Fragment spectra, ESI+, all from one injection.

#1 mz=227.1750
86.095 40 C5H12N+
87.099 2
114.091 10 C6H12NO+
139.132 2
154.088 2
154.159 14 C10H20N+ (loss of C2H3NO2)
171.085 2
181.101 4
182.154 15 C11H20NO+ (loss of CH3NO)
183.167 3
199.179 17 C11H23N2O+ (loss of CO)
200.129 2
200.188 3
227.175 100 C12H23N2O2+ precursor
Annotation?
C12H23N2O2+; most likely C12H22N2O2 as [M+H]+. No structure assigned. Likely class: Carboxylic acids and derivatives. Estimated probability 0.95. Retention time: 2.8 min.
Candidates for C12H22N2O2 [M+H]+, with the chance of each: Cyclo(L-leucyl-leucyl), CC(C)CC1NC(=O)C(CC(C)C)NC1=O, p=0.51; Cyclo-(Leu-Ile), CCC(C)C1N=C(O)C(CC(C)C)N=C1O, p=0.04; none of these, p=0.45

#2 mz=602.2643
86.095 15 C5H12N+
116.070 59 C5H10NO2+
120.080 33 C8H10N+
167.081 30 C8H11N2O2+
217.133 96 C13H17N2O+
229.154 19 C11H21N2O3+
245.127 66 C14H17N2O2+
263.139 21 C14H19N2O3+
340.133 81
360.191 100
361.197 18
459.205 46
460.207 15
487.202 32
What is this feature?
C29H40N5O7S+; most likely C29H39N5O7S as [M+H]+. No structure assigned. Estimated probability 0.94. Retention time: 2.8 min.
Candidates for C29H39N5O7S [M+H]+, with the chance of each: CSCCC(NC(=O)C1CCC(=O)N1)C(=O)N1CCCC1C(=O)NC(Cc1ccccc1)C(=O)N1CCCC1C(=O)O (in silico), p=0.22; none of these, p=0.78

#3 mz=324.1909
121.077 2 C7H9N2+
123.091 1 C7H11N2+
137.070 8 C7H9N2O+
150.077 4 C5H12NO4+
151.085 3 C8H11N2O+
151.122 11 C9H15N2+
152.127 2
167.118 2 C9H15N2O+
178.074 3
179.117 24 C10H15N2O+
180.122 2
207.112 31 C11H15N2O2+
208.115 3
324.191 100 C16H26N3O4+ precursor
Identity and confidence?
C16H26N3O4+; most likely C16H25N3O4 as [M+H]+. No structure assigned. Likely class: Carboxylic acids and derivatives. Estimated probability 0.99. Retention time: 3.0 min.

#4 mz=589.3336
86.095 6 C5H12N+
151.050 32 C7H7N2O2+
152.033 12 C7H6NO3+
163.050 15 C8H7N2O2+
184.074 27 C12H10NO+
219.111 28 C12H15N2O2+
229.154 31 C11H21N2O3+
236.138 39 C12H18N3O2+
237.136 5
264.134 28 C13H18N3O3+
265.135 4
326.207 100 C16H28N3O4+
327.209 14
347.136 7 C16H19N4O5+
What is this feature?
C29H45N6O7+; most likely C29H44N6O7 as [M+H]+. No structure assigned. Estimated probability 0.94. Retention time: 3.0 min.

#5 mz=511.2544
86.096 2
116.069 2
130.064 22 C9H8N+
131.067 2
227.117 52 C14H15N2O+
228.120 9
229.154 17 C11H21N2O3+
245.115 3
255.112 100 C15H15N2O2+
256.115 16
257.119 2
283.106 39 C16H15N2O3+
284.112 7
380.159 5 C21H22N3O4+
What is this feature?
C27H35N4O6+; most likely C27H34N4O6 as [M+H]+. No structure assigned. Estimated probability 0.96. Retention time: 3.0 min.

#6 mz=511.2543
120.081 9 C8H10N+
130.064 47 C9H8N+
131.069 6
144.077 5 C5H10N3O2+
171.147 5
227.117 89 C14H15N2O+
228.122 11
229.155 21 C11H21N2O3+
245.112 9 C10H17N2O5+
255.112 100 C15H15N2O2+
256.117 15
283.107 45 C16H15N2O3+
284.114 8
380.164 5 C26H22NO2+
Identity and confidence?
C27H35N4O6+; most likely C27H34N4O6 as [M+H]+. No structure assigned. Estimated probability 0.93. Retention time: 3.1 min.

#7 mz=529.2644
86.096 8 C5H12N+
116.070 8 C5H10NO2+
120.080 6 C8H10N+
130.064 33 C9H8N+
155.081 8 C7H11N2O2+
227.117 70 C14H15N2O+
228.119 9
229.153 55 C11H21N2O3+
230.153 8 C15H20NO+
255.112 100 C15H15N2O2+
256.115 17
283.106 67 C16H15N2O3+
284.110 10
380.160 16
What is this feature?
Composition C27H37N4O7+; not identified further. Another ion of the same compound would help confirm this. Estimated probability 0.92. Retention time: 3.1 min.

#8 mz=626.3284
116.069 17 C5H10NO2+
178.060 51 C8H8N3O2+
183.149 35 C10H19N2O+
206.055 37 C9H8N3O3+
211.143 77 C11H19N2O2+
229.154 13 C11H21N2O3+
273.133 84
274.136 14
301.128 61
326.206 100
327.209 15
398.181 79
399.185 15
511.265 21
Best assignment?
C31H44N7O7+; most likely C31H43N7O7 as [M+H]+. No structure assigned. Likely class: Carboxylic acids and derivatives. Estimated probability 0.96. Retention time: 3.2 min.

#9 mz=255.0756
127.052 2 C10H7+
141.053 2
154.064 19 C11H8N+
155.060 7 C10H7N2+
179.060 4 C12H7N2+ (loss of C2H4O3)
180.071 2
181.075 70 C12H9N2+ (loss of C2H2O3)
182.078 9
209.069 21 C13H9N2O+ (loss of CH2O2)
210.075 4
227.081 87 C13H11N2O2+ (loss of CO)
228.084 12
237.066 9 C14H9N2O2+ (loss of H2O)
255.075 100 C14H11N2O3+ precursor
What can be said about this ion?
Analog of 11-Hydroxycanthin-6-one (O=c1cccc2c1c1cc[nH]c3ccc(=O)n2c31); mass difference +18.0106, +H2O. Ion formula C14H11N2O3+. Likely change: water added: a hydrated form, or a less dehydrated ion of the same compound. The scaffold is a hypothesis. Retention time: 3.2 min.

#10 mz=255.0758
147.090 2
153.057 3
154.064 10 C11H8N+
155.064 3
179.058 3
181.074 36 C12H9N2+ (loss of C2H2O3)
182.060 7 C12H8NO+ (loss of C2H3NO2)
209.069 10 C13H9N2O+ (loss of CH2O2)
210.069 2
227.035 2
227.081 71 C13H11N2O2+ (loss of CO)
228.084 7
237.068 4
255.075 100 C14H11N2O3+ precursor
Identity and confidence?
Level 3: related to the [M+H]+ ion of 11-Hydroxycanthin-6-one, O=c1cccc2c1c1cc[nH]c3ccc(=O)n2c31, with +H2O (+18.0106 Da). That gives C14H11N2O3+. The formula is firmer than the structure. Retention time: 3.2 min.

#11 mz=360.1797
103.038 30 C4H7O3+
156.080 17 C11H10N+
168.080 18 C12H10N+
170.096 10 C12H12N+
258.147 26 C16H20NO2+
270.148 62 C17H20NO2+ (loss of C3H6O3)
282.148 48 C18H20NO2+ (loss of C2H6O3)
296.163 25 C19H22NO2+ (loss of CH2O2 + H2O)
300.160 67 C18H22NO3+ (loss of C2H4O2)
301.162 13
314.173 16 C19H24NO3+ (loss of CH2O2)
324.158 15 C20H22NO3+ (loss of 2 H2O)
342.167 13 C20H24NO4+ (loss of H2O)
360.179 100
Annotation?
C20H26NO5+; most likely C20H25NO5 as [M+H]+. No structure assigned. Estimated probability 0.96. Retention time: 3.2 min.

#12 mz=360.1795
103.039 22 C4H7O3+
155.073 33
156.081 31 C11H10N+
168.080 27 C12H10N+
180.081 18 C13H10N+
181.086 17 C10H13O3+
182.092 16
258.149 26 C16H20NO2+
270.148 76 C17H20NO2+ (loss of C3H6O3)
282.149 54 C18H20NO2+ (loss of C2H6O3)
296.160 21
300.160 70 C18H22NO3+ (loss of C2H4O2)
314.175 16 C19H24NO3+ (loss of CH2O2)
360.179 100 C20H26NO5+ precursor
Which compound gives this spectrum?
C20H26NO5+; most likely C20H25NO5 as [M+H]+. No structure assigned. Estimated probability 0.94. Retention time: 3.2 min.

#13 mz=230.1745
86.095 80 C5H12N+
87.099 3
99.080 18 C6H11O+
105.071 2
132.101 100 C6H14NO2+ (loss of C6H10O)
133.104 4
155.139 4
161.135 2
181.097 14
183.110 2
184.167 5 C11H22NO+ (loss of CH2O2)
185.073 2
212.164 2
230.176 10 C12H24NO3+ precursor
Best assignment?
C12H24NO3+; most likely C12H23NO3 as [M+H]+. No structure assigned. Estimated probability 0.99. Retention time: 3.2 min.

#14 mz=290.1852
86.095 8 C5H12N+
110.070 7 C5H8N3+
116.070 10 C5H10NO2+
148.087 10 C8H10N3+
168.050 4
176.080 5 C9H10N3O+
204.075 5 C10H10N3O2+ (loss of C6H14)
206.128 5 C11H16N3O+ (loss of C5H8O)
247.128 11
248.138 51 C13H18N3O2+ (loss of C3H6)
249.142 9
251.155 5
288.160 5
290.185 100 C16H24N3O2+ precursor
Annotation?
Composition C16H24N3O2+; not identified further. Estimated probability 0.93. Retention time: 3.3 min.

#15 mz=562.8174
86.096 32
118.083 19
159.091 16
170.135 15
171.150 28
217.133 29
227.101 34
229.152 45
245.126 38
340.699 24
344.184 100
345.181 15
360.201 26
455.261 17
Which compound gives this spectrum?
Unassigned. Retention time: 3.8 min.

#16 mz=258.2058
86.096 72 C5H12N+
87.097 4
109.103 3
127.110 24 C8H15O+
132.101 100 C6H14NO2+
133.103 5
212.197 5
240.193 2
258.205 3 C14H28NO3+ precursor
Identity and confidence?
C14H28NO3+; most likely C14H27NO3 as [M+H]+. No structure assigned. Estimated probability 1.00. Retention time: 3.8 min.
Candidates for C14H27NO3 [M+H]+, with the chance of each: Leu-C8:0, CCCCCCCC(=O)NC(CC(C)C)C(=O)O, p=0.14; 3-methyl-2-(octanoylamino)pentanoic acid, CCCCCCCC(=O)NC(C(=O)O)C(C)CC (in silico), p=0.06; none of these, p=0.80

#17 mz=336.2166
86.091 2
95.049 2 C6H7O+
119.048 4 C8H7O+
123.042 13 C7H7O2+
136.074 62 C8H10NO+
137.130 2
147.042 5 C9H7O2+
155.143 6 C10H19O+
156.145 3
165.056 22 C9H9O3+
166.057 3
182.080 100 C9H12NO3+
183.083 7
332.170 3
What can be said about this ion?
C19H29NO4, [M+H]+: C10:0 N-Acyl Tyrosine or an isomer (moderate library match). c1cc(CC(NC(=O)CCCCCCCCC)C(=O)O)ccc1O. Retention time: 3.8 min.

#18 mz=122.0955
79.053 4
88.025 3
96.048 2
105.069 100 C8H9+ (loss of NH3)
106.071 6
122.094 27
Best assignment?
Composition C8H12N+; not identified further. Likely class: Benzene and substituted derivatives. Estimated probability 1.00. Retention time: 4.1 min.

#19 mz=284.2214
79.054 7 C6H7+
86.097 41 C5H12N+
87.099 19
111.115 6 C8H15+
132.100 100 C6H14NO2+
133.099 13
135.116 22 C10H15+
153.063 8
185.134 7 C14H17+ (loss of C2H13NO3)
203.058 7
217.094 7
232.052 7
238.216 11 C15H28NO+ (loss of CH2O2)
245.126 11
What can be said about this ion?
C16H30NO3+; most likely C16H29NO3 as [M+H]+. No structure assigned. Likely class: Carboxylic acids and derivatives. Estimated probability 0.97. Retention time: 4.2 min.

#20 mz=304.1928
85.098 4
102.051 7
104.052 47 C4H10NS+
133.032 16 C5H9O2S+
144.076 4
148.026 3
150.057 100 C5H12NO2S+
151.057 7
155.141 12 C10H19O+
180.174 3 C12H22N+
247.785 5
256.188 14 C14H26NO3+ (loss of CH4S)
258.191 6 C14H28NOS+ (loss of CH2O2)
302.325 5
Best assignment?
[M+H]+ of C15H29NO3S; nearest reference CCCCCCCCCC(=O)NC(CCSC)C(=O)O, or a close isomer. Retention time: 4.2 min.

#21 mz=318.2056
93.067 9
99.037 9
105.031 10
107.085 15 C8H11+
120.080 100 C8H10N+
134.885 9
135.116 47 C10H15+
149.063 11
166.054 14
166.087 73 C9H12NO2+
184.168 9 C11H22NO+
244.164 10
286.159 12
300.160 11
Which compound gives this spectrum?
Composition C19H28NO3+; not identified further. Likely class: Carboxylic acids and derivatives. Estimated probability 0.98. Retention time: 4.2 min.

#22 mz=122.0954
79.054 10 C6H7+ (loss of C2H5N)
83.059 2
105.041 6
105.069 100 C8H9+ (loss of NH3)
105.103 3
106.074 3
122.096 26 C8H12N+ precursor
Best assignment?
Composition C8H12N+; not identified further. Likely class: Benzene and substituted derivatives. Estimated probability 1.00. Retention time: 4.5 min.

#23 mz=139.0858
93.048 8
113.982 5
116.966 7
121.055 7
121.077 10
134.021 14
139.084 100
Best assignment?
Unassigned. Retention time: 4.6 min.

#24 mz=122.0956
79.053 8 C6H7+ (loss of C2H5N)
95.019 3
105.069 100 C8H9+ (loss of NH3)
113.042 2
116.974 2
122.096 25 C8H12N+ precursor
Best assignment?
Composition C8H12N+; not identified further. Likely class: Benzene and substituted derivatives. Estimated probability 1.00. Retention time: 4.7 min.

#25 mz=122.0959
105.069 100 C8H9+ (loss of NH3)
106.074 8
122.095 16 C8H12N+ precursor
What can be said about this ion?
Composition C8H12N+; not identified further. Likely class: Benzene and substituted derivatives. Estimated probability 1.00. Retention time: 4.7 min.

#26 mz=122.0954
79.055 5 C6H7+ (loss of C2H5N)
88.019 2
105.068 100 C8H9+ (loss of NH3)
106.073 4
122.094 17
Which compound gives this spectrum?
Composition C8H12N+; not identified further. Likely class: Benzene and substituted derivatives. Estimated probability 1.00. Retention time: 4.8 min.

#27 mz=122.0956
79.055 5 C6H7+ (loss of C2H5N)
105.069 100 C8H9+ (loss of NH3)
106.074 4
108.028 3
122.096 27 C8H12N+ precursor
Identity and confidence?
Composition C8H12N+; not identified further. Likely class: Benzene and substituted derivatives. Estimated probability 1.00. Retention time: 4.8 min.

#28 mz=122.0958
79.053 6 C6H7+ (loss of C2H5N)
105.068 100 C8H9+ (loss of NH3)
107.017 3
122.098 27 C8H12N+ precursor
Identity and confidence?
Composition C8H12N+; not identified further. Likely class: Benzene and substituted derivatives. Estimated probability 1.00. Retention time: 4.9 min.

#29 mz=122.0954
99.005 3
105.069 100 C8H9+ (loss of NH3)
106.069 4
122.096 38 C8H12N+ precursor
Which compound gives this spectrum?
Composition C8H12N+; not identified further. Estimated probability 0.92. Retention time: 4.9 min.

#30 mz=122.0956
79.018 3
79.054 3
103.053 3
105.034 4
105.069 100 C8H9+ (loss of NH3)
106.074 3
119.020 3
122.095 24 C8H12N+ precursor
What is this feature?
Composition C8H12N+; not identified further. Likely class: Benzene and substituted derivatives. Estimated probability 1.00. Retention time: 5.0 min.

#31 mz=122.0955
77.035 2
79.055 8 C6H7+ (loss of C2H5N)
98.061 4
105.068 100 C8H9+ (loss of NH3)
106.070 10
107.008 3
122.095 31 C8H12N+ precursor
Annotation?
Composition C8H12N+; not identified further. Estimated probability 1.00. Retention time: 5.0 min.

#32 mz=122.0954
79.056 2
103.054 4
105.069 100 C8H9+ (loss of NH3)
106.076 4
107.079 2
111.965 3
122.093 15
What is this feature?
Composition C8H12N+; not identified further. Estimated probability 0.92. Retention time: 5.0 min.

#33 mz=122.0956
79.051 2
83.060 3
105.069 100 C8H9+ (loss of NH3)
122.094 23
Which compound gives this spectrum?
Composition C8H12N+; not identified further. Likely class: Benzene and substituted derivatives. Estimated probability 1.00. Retention time: 5.0 min.

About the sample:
Organism listed for the study: Escherichia coli
MS platform: maXis 4G
Study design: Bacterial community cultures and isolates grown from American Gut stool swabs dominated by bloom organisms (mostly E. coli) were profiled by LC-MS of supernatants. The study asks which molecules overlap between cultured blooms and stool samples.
Material: culture supernatant
Extract: solid-phase extraction, methanol eluate
Medium: tryptic soy broth
Project: AMG Bloom Attack
Accession: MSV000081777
